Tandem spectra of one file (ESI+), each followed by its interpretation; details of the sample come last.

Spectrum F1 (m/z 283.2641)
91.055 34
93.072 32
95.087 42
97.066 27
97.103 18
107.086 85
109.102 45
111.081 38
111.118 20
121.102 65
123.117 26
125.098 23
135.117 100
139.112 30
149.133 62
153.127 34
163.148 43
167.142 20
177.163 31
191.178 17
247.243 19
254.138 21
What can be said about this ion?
C18H35O2+; most likely C18H34O2 as [M+H]+. No structure assigned. Retention 640 s.
Peaks: 247.243: C18H31+ (2 H2O lost); 167.142: C11H19O+ (C7H16O lost); 153.127: C10H17O+ (C8H18O lost); 149.133: C11H17+ (C7H18O2 lost); 139.112: C9H15O+ (C9H20O lost); 135.117: C10H15+ (C8H20O2 lost); 123.117: C9H15+ (C9H20O2 lost); 121.102: C9H13+ (C9H22O2 lost); 111.118: C8H15+ (C10H20O2 lost); 111.081: C7H11O+ (C11H24O lost); 109.102: C8H13+ (C10H22O2 lost); 107.086: C8H11+ (C10H24O2 lost); 97.066: C6H9O+ (C12H26O lost); 91.055: C7H7+ (C11H28O2 lost)

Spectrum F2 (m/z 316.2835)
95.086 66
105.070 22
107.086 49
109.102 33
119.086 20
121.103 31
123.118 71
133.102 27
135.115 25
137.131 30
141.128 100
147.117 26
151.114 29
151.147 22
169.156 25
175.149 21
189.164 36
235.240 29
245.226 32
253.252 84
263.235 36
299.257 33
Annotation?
C18H38NO3+; most likely C18H34O3 as [M+NH4]+. No structure assigned. Likely class: Fatty Acyls. Retention 648 s.
Possible structures for C18H34O3 [M+NH4]+ (probability): 10-Oxooctadecanoic acid, CCCCCCCCC(=O)CCCCCCCCC(=O)O 48%; 9-Oxooctadecanoic acid, CCCCCCCCCC(=O)CCCCCCCC(=O)O 3%; other 49%
Peaks: 299.257: C18H35O3+ (NH3 lost); 253.252: C17H33O+ (CH5NO2 lost); 245.226: C18H29+ (H9NO3 lost); 151.147: C11H19+ (C7H19NO3 lost); 147.117: C11H15+ (C7H23NO3 lost); 141.128: C9H17O+ (C9H21NO2 lost); 133.102: C10H13+ (C8H25NO3 lost); 121.103: C9H13+ (C9H25NO3 lost); 119.086: C9H11+ (C9H27NO3 lost); 109.102: C8H13+; 107.086: C8H11+; 105.070: C8H9+; 95.086: C7H11+

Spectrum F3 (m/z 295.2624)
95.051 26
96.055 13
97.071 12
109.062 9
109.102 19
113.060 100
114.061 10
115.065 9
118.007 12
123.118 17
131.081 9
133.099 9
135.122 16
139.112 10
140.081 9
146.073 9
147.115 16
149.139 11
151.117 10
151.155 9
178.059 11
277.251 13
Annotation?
The ion is C19H35O2+. Retention 658 s.
Peaks: 277.251: C19H33O+ (H2O lost); 139.112: C9H15O+ (C10H20O lost); 123.118: C9H15+ (C10H20O2 lost); 113.060: C6H9O2+ (C13H26 lost); 109.102: C8H13+ (C11H22O2 lost)

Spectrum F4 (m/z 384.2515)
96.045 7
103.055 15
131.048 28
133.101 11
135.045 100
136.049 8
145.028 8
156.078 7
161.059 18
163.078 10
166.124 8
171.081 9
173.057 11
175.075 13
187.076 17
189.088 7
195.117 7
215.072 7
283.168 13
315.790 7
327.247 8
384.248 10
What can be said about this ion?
The ion is C24H34NO3+. Retention 661 s.
Peaks: 283.168: C19H23O2+ (C5H11NO lost); 215.072: C13H11O3+ (C11H23N lost); 195.117: C15H15+ (C9H19NO3 lost); 187.076: C12H11O2+ (C12H23NO lost); 175.075: C11H11O2+; 171.081: C12H11O+; 166.124: C10H16NO+; 161.059: C10H9O2+; 145.028: C9H5O2+; 135.045: C8H7O2+; 133.101: C10H13+; 131.048: C9H7O+; 103.055: C8H7+; 96.045: C5H6NO+

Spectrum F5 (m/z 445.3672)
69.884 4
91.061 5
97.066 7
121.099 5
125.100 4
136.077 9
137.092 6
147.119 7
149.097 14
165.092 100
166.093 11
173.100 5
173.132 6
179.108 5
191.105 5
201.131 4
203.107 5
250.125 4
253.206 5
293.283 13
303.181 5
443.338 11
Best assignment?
The ion is C29H49O3+. Retention 684 s.
Peaks: 293.283: C20H37O+ (C9H12O2 lost); 203.107: C13H15O2+; 179.108: C11H15O2+; 173.132: C13H17+; 165.092: C10H13O2+; 149.097: C10H13O+; 97.066: C6H9O+

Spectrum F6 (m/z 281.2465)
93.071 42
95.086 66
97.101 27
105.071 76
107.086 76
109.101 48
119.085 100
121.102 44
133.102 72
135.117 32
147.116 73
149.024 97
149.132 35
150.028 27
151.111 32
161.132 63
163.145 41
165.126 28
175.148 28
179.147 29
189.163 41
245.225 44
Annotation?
The ion is C18H33O2+. Retention 713 s.
Peaks: 245.225: C18H29+ (2 H2O lost); 151.111: C10H15O+ (C8H18O lost); 149.132: C11H17+ (C7H16O2 lost); 147.116: C11H15+ (C7H18O2 lost); 135.117: C10H15+ (C8H18O2 lost); 133.102: C10H13+ (C8H20O2 lost); 121.102: C9H13+ (C9H20O2 lost); 119.085: C9H11+ (C9H22O2 lost); 109.101: C8H13+ (C10H20O2 lost); 107.086: C8H11+ (C10H22O2 lost); 105.071: C8H9+ (C10H24O2 lost); 97.101: C7H13+ (C11H20O2 lost); 95.086: C7H11+ (C11H22O2 lost); 93.071: C7H9+ (C11H24O2 lost)

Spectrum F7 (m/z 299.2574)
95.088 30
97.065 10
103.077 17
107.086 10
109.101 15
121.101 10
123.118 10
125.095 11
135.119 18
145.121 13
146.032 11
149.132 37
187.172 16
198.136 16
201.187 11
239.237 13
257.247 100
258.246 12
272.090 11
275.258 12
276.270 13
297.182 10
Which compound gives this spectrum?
The ion is C18H35O3+. Retention 742 s.
Peaks: 257.247: C16H33O2+ (C2H2O lost); 239.237: C16H31O+ (C2H4O2 lost); 149.132: C11H17+ (C7H18O3 lost); 125.095: C8H13O+ (C10H22O2 lost); 123.118: C9H15+ (C9H20O3 lost); 121.101: C9H13+ (C9H22O3 lost); 109.101: C8H13+ (C10H22O3 lost); 107.086: C8H11+ (C10H24O3 lost); 97.065: C6H9O+

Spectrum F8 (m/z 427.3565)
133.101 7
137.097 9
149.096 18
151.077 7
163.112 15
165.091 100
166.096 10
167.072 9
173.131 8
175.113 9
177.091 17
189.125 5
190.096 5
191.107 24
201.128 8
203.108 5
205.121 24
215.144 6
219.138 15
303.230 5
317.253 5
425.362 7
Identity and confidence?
The ion is C29H47O2+. Retention 868 s.
Possible structures for C29H46O2 [M+H]+ (probability): CC(C)=CCCC(C)=CCCC(C)CCCC1(C)CCc2c(C)c(O)c(C)c(C)c2O1 29%; other 71%
Peaks: 219.138: C14H19O2+; 215.144: C15H19O+; 203.108: C13H15O2+; 201.128: C14H17O+; 191.107: C12H15O2+; 177.091: C11H13O2+; 175.113: C12H15O+; 165.091: C10H13O2+; 163.112: C11H15O+; 149.096: C10H13O+; 137.097: C9H13O+; 133.101: C10H13+

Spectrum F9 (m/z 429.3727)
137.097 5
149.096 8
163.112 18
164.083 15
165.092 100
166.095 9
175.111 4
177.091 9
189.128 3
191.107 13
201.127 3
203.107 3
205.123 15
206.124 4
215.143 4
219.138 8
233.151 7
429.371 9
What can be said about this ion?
C29H49O2+; most likely C29H48O2 as [M+H]+. No structure assigned. Likely class: Prenol lipids. Retention 892 s.
Possible structures for C29H48O2 [M+H]+ (probability): C=C(C)CCCC(C)CCCC(C)CCCC1(C)CCc2c(C)c(O)c(C)c(C)c2O1 30%; C=C(C)C(CCC(C)CCCC(C)C)CCC1(C)CCc2c(C)c(O)c(C)c(C)c2O1 3%; other 67%
Peaks: 429.371: C29H49O2+ (precursor); 219.138: C14H19O2+; 215.143: C15H19O+; 205.123: C13H17O2+; 191.107: C12H15O2+; 177.091: C11H13O2+; 175.111: C12H15O+; 165.092: C10H13O2+; 164.083: C10H12O2+•; 163.112: C11H15O+; 149.096: C10H13O+; 137.097: C9H13O+

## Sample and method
Sample origin: Homo sapiens
Mass spectrometer: maXis
Study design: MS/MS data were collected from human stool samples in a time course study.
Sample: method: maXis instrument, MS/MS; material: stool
Study: Human Stool Study from Human Stool
